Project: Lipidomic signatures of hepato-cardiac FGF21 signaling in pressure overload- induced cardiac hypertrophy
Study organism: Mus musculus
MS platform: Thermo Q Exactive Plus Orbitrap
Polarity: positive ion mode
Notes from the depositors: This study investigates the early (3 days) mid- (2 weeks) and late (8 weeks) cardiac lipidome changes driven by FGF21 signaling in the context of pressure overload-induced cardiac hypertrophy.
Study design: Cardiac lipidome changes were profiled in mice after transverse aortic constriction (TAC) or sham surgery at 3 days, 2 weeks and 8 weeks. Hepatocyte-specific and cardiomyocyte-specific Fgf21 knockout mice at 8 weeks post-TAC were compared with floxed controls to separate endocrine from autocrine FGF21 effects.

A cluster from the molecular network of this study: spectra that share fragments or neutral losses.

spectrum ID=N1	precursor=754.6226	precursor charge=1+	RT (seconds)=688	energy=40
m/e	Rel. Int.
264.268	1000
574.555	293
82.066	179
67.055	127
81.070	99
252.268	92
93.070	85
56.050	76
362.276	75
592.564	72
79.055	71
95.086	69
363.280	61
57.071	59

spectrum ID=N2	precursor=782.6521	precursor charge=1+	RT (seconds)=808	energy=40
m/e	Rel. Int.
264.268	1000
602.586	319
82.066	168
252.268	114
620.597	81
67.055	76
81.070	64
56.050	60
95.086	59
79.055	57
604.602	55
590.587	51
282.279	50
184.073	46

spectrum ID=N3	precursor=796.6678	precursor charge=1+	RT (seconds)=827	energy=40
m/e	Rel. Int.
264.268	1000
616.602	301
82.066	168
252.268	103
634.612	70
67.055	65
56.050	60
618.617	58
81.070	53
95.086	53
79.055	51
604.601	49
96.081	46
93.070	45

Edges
N2 to N3: +14.016, +CH2
N1 to N2: +28.030, +C2H4

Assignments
N2: Head-group and chain ions give hexosylceramide: HexCer 18:1;O2/22:1, C46H87NO8, [M+H]+.
N3: hexosylceramide; HexCer 18:1;O2/23:1; C47H89NO8; [M+H]+.
N1: HexCer 18:1;O2/20:1, C44H83NO8, [M+H]+; hexosylceramide by its class-specific fragments. Double-bond positions are not determined.
